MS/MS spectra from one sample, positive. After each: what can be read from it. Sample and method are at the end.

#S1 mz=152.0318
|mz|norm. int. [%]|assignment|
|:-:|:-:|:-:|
|59.0493|100|C3H7O+ (loss of C2NNaO2)|
|73.0283|5|C3H5O2+ (loss of C2H2NNaO)|
|90.0632|5||
|94.0002|4||
|94.0650|5||
|110.0600|4||
|117.0909|11||
|124.0185|12||
|124.0757|8||
|125.0025|6||
|134.0029|11||
|134.0599|10||
|134.0963|7||
|140.8404|4||
|152.0319|17|C5H7NNaO3+ precursor|
Call: Composition C5H7NNaO3+; not identified further. Class: Carboxylic acids and derivatives. Another ion of the same compound would help confirm this. Confidence 0.92. Observed at 151 s.

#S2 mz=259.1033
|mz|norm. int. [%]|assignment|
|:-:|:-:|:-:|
|55.0181|1|C3H3O+|
|57.0336|3|C3H5O+|
|69.0335|2|C4H5O+ (loss of C5H10N4O4)|
|73.0283|3|C3H5O2+ (loss of C6H10N4O3)|
|84.0444|11||
|84.0808|23||
|85.0285|3|C4H5O2+ (loss of C5H10N4O3)|
|97.0283|3|C5H5O2+ (loss of C4H10N4O3)|
|110.0349|44|C4H4N3O+ (loss of C5H11NO4)|
|115.0390|2|C5H7O3+ (loss of C4H8N4O2)|
|127.0614|100|C4H7N4O+ (loss of C5H8O4)|
|128.0186|1||
|128.0454|85|C4H6N3O2+ (loss of C5H9NO3)|
|130.0498|29||
|133.0495|5|C5H9O4+ (loss of C4H6N4O)|
|152.0453|2|C6H6N3O2+ (loss of C3H9NO3)|
|169.0719|2|C6H9N4O2+ (loss of C3H6O3)|
|170.0561|2|C6H8N3O3+ (loss of C3H7NO2)|
|188.0455|2|C9H6N3O2+ (loss of H9NO3)|
|194.0553|1||
|195.1127|3||
|205.0724|1|C9H9N4O2+ (loss of 3 H2O)|
|206.0565|3|C9H8N3O3+ (loss of 2 H2O + NH3)|
|213.1233|21||
|223.0826|1|C9H11N4O3+ (loss of 2 H2O)|
|224.0667|2|C9H10N3O4+ (loss of H2O + NH3)|
|241.0290|1||
|242.0767|4|C9H12N3O5+ (loss of NH3)|
|259.1043|4|C9H15N4O5+ precursor|
Call: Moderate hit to Acadesine, n1cn(C2OC(CO)C(O)C2O)c(N)c1C(N)=O; C9H14N4O5 as [M+H]+. The formula is firmer than the structure. Belongs to Nucleosides, nucleotides, and analogues > Imidazole ribonucleosides and ribonucleotides. Observed at 150 s.

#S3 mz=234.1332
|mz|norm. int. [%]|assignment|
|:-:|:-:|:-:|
|53.9411|3||
|57.0700|6|C4H9+ (loss of C6H11NO5)|
|67.9137|3||
|83.0489|4|C5H7O+ (loss of C5H13NO4)|
|89.0594|4|C4H9O2+ (loss of C6H11NO3)|
|91.9684|3||
|101.0597|4|C5H9O2+ (loss of C5H11NO3)|
|111.0440|23|C6H7O2+ (loss of C4H13NO3)|
|116.0494|3||
|129.0544|6|C6H9O3+ (loss of C4H11NO2)|
|138.9629|3||
|155.0701|29|C8H11O3+ (loss of C2H9NO2)|
|164.9923|3||
|173.0807|49|C8H13O4+ (loss of C2H7NO)|
|177.9807|4||
|181.1191|4||
|199.0965|5|C10H15O4+ (loss of H2O + NH3)|
|203.9115|3||
|206.0187|8||
|217.1069|100|C10H17O5+ (loss of NH3)|
Call: Composition C10H20NO5+; not identified further. Confidence 1.00. Observed at 156 s.

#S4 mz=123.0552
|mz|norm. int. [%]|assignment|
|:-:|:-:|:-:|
|59.0492|1||
|62.9900|3||
|65.0057|1||
|67.0543|2|C5H7+ (loss of CN2O)|
|77.0055|3||
|78.0339|2|C5H4N+ (loss of CH3NO)|
|79.0541|1||
|80.0494|16|C5H6N+ (loss of HNCO)|
|81.0447|1|C4H5N2+ (loss of C2H2O)|
|81.0699|5||
|95.0490|1||
|95.0602|1|C5H7N2+ (loss of CO)|
|95.0855|2||
|96.0443|6|C5H6NO+ (loss of HCN)|
|105.0368|11||
|106.0287|10|C6H4NO+ (loss of NH3)|
|123.0552|100|C6H7N2O+ precursor|
Call: C6H6N2O, seen as [M+H]+; assigned to Nicotinamide, NC(=O)c1cccnc1. Class: Pyridines and derivatives. Confidence 0.93. Observed at 142 s.
Candidates for C6H6N2O [M+H]+, with the chance of each: Nicotinamide, NC(=O)c1cccnc1 0.93; something else 0.07

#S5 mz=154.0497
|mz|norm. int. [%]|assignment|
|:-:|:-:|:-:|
|55.9346|10||
|71.9290|2||
|71.9401|3||
|72.9371|4||
|80.0493|2||
|84.0443|2||
|84.8886|1||
|90.9476|6||
|105.9349|2||
|107.9504|4||
|108.0804|2||
|108.0886|2||
|120.1609|2||
|125.9610|8||
|126.0549|74|C6H8NO2+ (loss of CO)|
|135.9453|17||
|154.0498|100|C7H8NO3+ precursor|
Call: Composition C7H8NO3+; not identified further. Class: Pyridines and derivatives. Confidence 1.00. Observed at 170 s.

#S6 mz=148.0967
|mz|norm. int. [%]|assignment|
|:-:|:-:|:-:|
|52.9269|2||
|56.0497|54|C3H6N+ (loss of C3H8O3)|
|58.0653|82|C3H8N+ (loss of C3H6O3)|
|59.0493|5|C3H7O+ (loss of C3H7NO2)|
|62.9752|2||
|63.0133|2||
|74.0236|33|C2H4NO2+ (loss of C4H10O)|
|74.0600|46|C3H8NO+ (loss of C3H6O2)|
|84.0444|40|C4H6NO+ (loss of C2H8O2)|
|85.0283|5|C4H5O2+ (loss of C2H9NO)|
|101.0701|2||
|102.0549|100|C4H8NO2+ (loss of C2H6O)|
|102.0913|83|C5H12NO+ (loss of CH2O2)|
|128.1296|2||
|130.0499|6||
|130.1407|2||
|138.0342|21||
|148.0967|17|C6H14NO3+ precursor|
Call: Composition C6H14NO3+; not identified further. Class: Carboxylic acids and derivatives. Confidence 1.00. Observed at 151 s.

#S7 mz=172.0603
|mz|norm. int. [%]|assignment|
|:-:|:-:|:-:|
|56.0496|1||
|71.9292|5||
|72.0443|2||
|72.9370|3||
|73.0476|1||
|83.0853|1||
|84.0444|64|C4H6NO+ (loss of C3H4O3)|
|89.0709|3||
|89.9398|11||
|90.0741|1||
|90.9475|2||
|102.0549|22|C4H8NO2+ (loss of C3H2O2)|
|107.9503|15||
|108.9583|1||
|125.9609|20||
|126.0991|1||
|130.0498|100|C5H8NO3+ (loss of C2H2O)|
|130.9663|24||
|139.0181|1||
|144.0654|1||
|148.9769|76||
|166.9873|8||
Call: Composition C7H10NO4+; not identified further. Class: Carboxylic acids and derivatives. Confidence 1.00. Observed at 169 s.
Candidates for C7H11NO5 [M+H-H2O]+, with the chance of each: N-acetyl-dl-glutamic acid, CC(=O)NC(CCC(=O)O)C(=O)O 0.33; something else 0.67

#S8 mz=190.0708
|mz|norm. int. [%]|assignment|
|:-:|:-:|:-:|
|72.9371|1||
|84.0444|40|C4H6NO+ (loss of C3H6O4)|
|90.9477|2||
|102.0549|19|C4H8NO2+ (loss of C3H4O3)|
|130.0499|100|C5H8NO3+ (loss of C2H4O2)|
|130.9664|3||
|144.0654|3|C6H10NO3+ (loss of CH2O2)|
|148.0603|16|C5H10NO4+ (loss of C2H2O)|
|148.9769|16||
|166.9436|2||
|166.9875|37||
|172.0603|3|C7H10NO4+ (loss of H2O)|
Call: Neutral formula C7H11NO5 ([M+H]+); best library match N-acetyl-dl-glutamic acid, SMILES CC(=O)NC(CCC(=O)O)C(=O)O. Class: Carboxylic acids and derivatives. Observed at 166 s.

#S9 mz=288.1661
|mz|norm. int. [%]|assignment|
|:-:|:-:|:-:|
|60.0558|8||
|70.0651|24|C4H8N+|
|72.0806|2|C4H10N+|
|84.0806|4|C5H10N+|
|86.0600|8|C4H8NO+|
|86.0963|2|C5H12N+|
|90.9476|2||
|110.0715|2|C5H8N3+ (loss of C6H14N2O4)|
|111.1166|2||
|112.0867|7|C5H10N3+ (loss of C6H12N2O4)|
|112.1199|1||
|113.9637|2||
|114.0549|7||
|114.1025|6|C5H12N3+ (loss of C6H10N2O4)|
|115.0866|5|C5H11N2O+ (loss of C6H11N3O3)|
|116.0705|16|C5H10NO2+ (loss of C6H12N4O2)|
|130.0975|4|C5H12N3O+ (loss of C6H10N2O3)|
|131.9742|2||
|150.9686|2||
|156.0766|5|C6H10N3O2+ (loss of C5H12N2O2)|
|157.1081|2|C6H13N4O+ (loss of C5H9NO3)|
|158.0923|33|C6H12N3O2+ (loss of C5H10N2O2)|
|158.9615|1||
|175.1189|51|C6H15N4O2+ (loss of C5H7NO2)|
|181.9896|2||
|188.2386|2||
|197.9844|2||
|209.1392|2||
|217.1181|2||
|220.8713|2||
|222.9902|1||
|228.9438|2||
|229.1295|2||
|270.1554|4|C11H20N5O3+ (loss of H2O)|
|282.8831|1||
|288.1662|100|C11H22N5O4+ precursor|
Call: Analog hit: Valylarginine | CC(C)C(N)C(=O)NC(CCCN=C(N)N)C(=O)O | [M+H]+ | delta +13.9793 | +O -H2. Ion C11H22N5O4+, neutral C11H21N5O4. The formula is firmer than the structure. Observed at 145 s.

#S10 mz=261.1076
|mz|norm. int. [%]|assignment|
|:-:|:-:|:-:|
|55.0180|1||
|68.0495|2||
|72.0443|1||
|84.0443|28|C4H6NO+ (loss of C6H11NO5)|
|86.0599|25|C4H8NO+ (loss of C6H9NO5)|
|96.0443|1||
|114.0549|66|C5H8NO2+ (loss of C5H9NO4)|
|115.0389|1||
|130.0499|12|C5H8NO3+ (loss of C5H9NO3)|
|132.0654|100|C5H10NO3+ (loss of C5H7NO3)|
|152.0705|7|C8H10NO2+ (loss of C2H7NO4)|
|180.0653|4|C9H10NO3+ (loss of CH7NO3)|
|197.0919|1||
|198.0760|21|C9H12NO4+ (loss of CH5NO2)|
|226.0707|2||
|243.0972|3||
|244.0813|18|C10H14NO6+ (loss of NH3)|
|261.1078|20|C10H17N2O6+ precursor|
Call: Ion C10H17N2O6+, likely [M+H]+ of C10H16N2O6; structure open. Class: Carboxylic acids and derivatives. Confidence 0.99. Observed at 143 s.
Candidates for C10H16N2O6 [M+H]+, with the chance of each: NC(CCC(=O)NCC(=O)CCC(=O)O)C(=O)O (in silico) 0.09; NC(CCC(=O)NC(CCC=O)C(=O)O)C(=O)O 0.06; NC(CCC(=O)NC(C=O)CCC(=O)O)C(=O)O (in silico) 0.03; something else 0.82

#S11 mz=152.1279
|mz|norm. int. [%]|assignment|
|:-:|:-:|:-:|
|55.9928|4||
|59.0493|100|C3H7O+ (loss of C3H11NO2)|
|73.0284|9|C3H5O2+ (loss of C3H13NO)|
|90.0631|7||
|106.9918|5||
|107.9597|6||
|110.0600|5||
|116.9713|5||
|117.0910|10|C6H13O2+ (loss of H2O + NH3)|
|123.9503|4||
|124.0184|12||
|124.0759|7||
|125.0025|11||
|133.9500|9||
|133.9747|6||
|134.0027|23||
|134.0601|4||
|149.8748|4||
Call: Ion C6H18NO3+, likely [M+NH4]+ of C6H14O3; structure open. Class: Organooxygen compounds. Confidence 0.93. Observed at 189 s.
Candidates for C6H14O3 [M+NH4]+, with the chance of each: 1,1'-oxydi-2-propanol, CC(O)COCC(C)O 0.07; Diglyme, COCCOCCOC 0.04; something else 0.89

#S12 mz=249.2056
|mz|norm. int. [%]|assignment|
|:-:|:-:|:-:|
|57.0337|1||
|57.0701|13|C4H9+ (loss of C9H20O4)|
|59.0493|100|C3H7O+ (loss of C10H22O3)|
|115.1116|8|C7H15O+ (loss of C6H14O3)|
|117.0909|3||
|133.1014|1||
|161.0961|5||
|173.1534|2||
|232.1077|11||
Call: Ion C13H29O4+, likely [M+H]+ of C13H28O4; structure open. Class: Organooxygen compounds. Confidence 0.99. Observed at 171 s.
Candidates for C13H28O4 [M+H]+, with the chance of each: Tri(propylene glycol) butyl ether, CCCCOCC(C)OCC(C)OCC(C)O 0.11; 2-[2-(2-butoxypropoxy)propoxy]propan-1-ol, CCCCOC(C)COC(C)COC(C)CO 0.04; 3-[3-(3-butoxypropoxy)propoxy]propan-1-ol, CCCCOCCCOCCCOCCCO 0.03; something else 0.82

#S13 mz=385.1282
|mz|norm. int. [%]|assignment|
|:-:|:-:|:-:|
|88.0215|37|C3H6NS+|
|97.0282|3|C5H5O2+|
|99.0441|1|C5H7O2+|
|134.0269|81|C4H8NO2S+|
|136.0617|100|C5H6N5+ protonated adenine|
|232.0634|1|C9H14NO4S+ (loss of C5H7N5O)|
|250.0742|9|C9H16NO5S+ (loss of C5H5N5)|
|385.1284|3|C14H21N6O5S+ precursor|
Call: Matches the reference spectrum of S-adenosylhomocysteine. Formula C14H20N6O5S, ion [M+H]+, structure n1cnc(N)c2ncn(C3OC(CSCCC(N)C(=O)O)C(O)C3O)c12. Compound class: 5-deoxyribonucleosides. Observed at 164 s.

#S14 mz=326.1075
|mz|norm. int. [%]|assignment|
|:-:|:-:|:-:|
|55.0180|18|C3H3O+|
|61.0285|2||
|73.0284|2||
|83.0127|6|C4H3O2+|
|85.0284|12|C4H5O2+|
|91.0390|2||
|97.0284|3||
|101.0234|2||
|127.0387|1||
|129.0181|20|C5H5O4+ (loss of C6H15NO6)|
|145.0495|1||
|147.0287|100|C5H7O5+ (loss of C6H13NO5)|
|239.1025|1||
Call: Ion C11H20NO10+, likely [M+NH4]+ of C11H16O10; structure open. Confidence 0.96. Observed at 144 s.

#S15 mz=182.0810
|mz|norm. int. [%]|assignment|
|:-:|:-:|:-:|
|55.9345|2||
|59.0493|1||
|91.0542|10|C7H7+ (loss of C2H5NO3)|
|95.0490|6|C6H7O+ (loss of C3H5NO2)|
|103.0541|1|C8H7+ (loss of CH5NO3)|
|105.9346|2||
|108.0442|1||
|112.9667|6||
|117.9455|1||
|119.0491|25|C8H7O+ (loss of CH5NO2)|
|121.0647|1|C8H9O+ (loss of CH3NO2)|
|123.0439|39|C7H7O2+ (loss of C2H5NO)|
|123.9454|2||
|130.9772|3||
|135.9453|1||
|135.9564|1||
|135.9700|6||
|136.0757|100|C8H10NO+ (loss of CH2O2)|
|140.9616|3||
|147.0439|17|C9H7O2+ (loss of H2O + NH3)|
|153.9561|1||
|153.9806|2||
|154.0498|10||
|158.9721|4||
|163.9402|4||
|165.0546|54|C9H9O3+ (loss of NH3)|
|176.9738|2||
|182.0811|6|C9H12NO3+ precursor|
Call: Level 2: Tyrosine | C9H11NO3 | [M+H]+ | NC(Cc1ccc(O)cc1)C(=O)O. (Organic acids and derivatives / Carboxylic acids and derivatives). Observed at 185 s.

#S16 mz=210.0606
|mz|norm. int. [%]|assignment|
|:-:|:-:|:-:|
|59.0492|7||
|68.9971|4|C3HO2+ (loss of C3H11NO5)|
|71.0820|4||
|83.9976|5||
|87.0439|16||
|122.0597|5||
|129.0181|100|C5H5O4+ (loss of CH7NO3)|
|139.0023|19||
|147.0287|66|C5H7O5+ (loss of CH5NO2)|
|148.0756|9||
|150.0548|12||
|157.0130|58|C6H5O5+ (loss of 2 H2O + NH3)|
|164.0701|8||
|175.0238|28|C6H7O6+ (loss of H2O + NH3)|
|192.0654|6||
|192.1128|5||
|193.0343|10|C6H9O7+ (loss of NH3)|
|203.9115|5||
|204.9683|5||
Call: Putatively Citric acid (C6H8O7, [M+NH4]+): O=C(O)CC(O)(CC(=O)O)C(=O)O. Belongs to Organic acids and derivatives / Carboxylic acids and derivatives. Observed at 145 s.

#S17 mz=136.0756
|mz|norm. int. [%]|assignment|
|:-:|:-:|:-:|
|55.9346|25||
|58.0289|16|C2H4NO+ (loss of C6H6)|
|58.0319|2||
|72.9371|16||
|79.0542|4||
|90.9476|11||
|91.0542|93|C7H7+ (loss of CH3NO)|
|94.0287|4||
|94.0398|3||
|94.0650|9|C6H8N+ (loss of C2H2O)|
|95.0489|4|C6H7O+ (loss of C2H3N)|
|105.0334|19|C7H5O+ (loss of CH5N)|
|107.9503|6||
|108.0808|7|C7H10N+ (loss of CO)|
|108.9583|4||
|109.0106|7||
|109.0508|3||
|116.8728|3||
|118.0648|9|C8H8N+ (loss of H2O)|
|119.0349|8||
|119.0491|33|C8H7O+ (loss of NH3)|
|121.0884|5||
|125.9608|12||
|131.8458|3||
|136.0754|100|C8H10NO+ precursor|
Call: Composition C8H10NO+; not identified further. May be an in-source fragment. Confidence 1.00. Observed at 186 s.

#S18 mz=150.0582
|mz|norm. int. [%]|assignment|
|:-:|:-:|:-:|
|56.0497|86|C3H6N+ (loss of C2H6O2S)|
|61.0108|44|C2H5S+ (loss of C3H7NO2)|
|74.0236|6|C2H4NO2+ (loss of C3H8S)|
|74.0600|8|C3H8NO+ (loss of C2H4OS)|
|84.0443|2|C4H6NO+ (loss of CH6OS)|
|85.0284|3|C4H5O2+ (loss of CH7NS)|
|87.0263|12|C4H7S+ (loss of CH5NO2)|
|102.0549|29|C4H8NO2+ (loss of CH4S)|
|104.0527|100|C4H10NS+ (loss of CH2O2)|
|105.0368|2|C4H9OS+ (loss of CH3NO)|
|133.0317|68|C5H9O2S+ (loss of NH3)|
|150.0585|12|C5H12NO2S+ precursor|
Call: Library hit: Methionine; C5H11NO2S; [M+H]+; CSCCC(N)C(=O)O. Compound class: Organic acids and derivatives / Carboxylic acids and derivatives. Observed at 143 s.

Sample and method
Organism: Komagataella phaffii
MS platform: Q Exactive HF
Method: reverse phase, positive mode, DDA, Q Exactive HF
Dataset: Komagataella phaffii metabolites RP ACN
MassIVE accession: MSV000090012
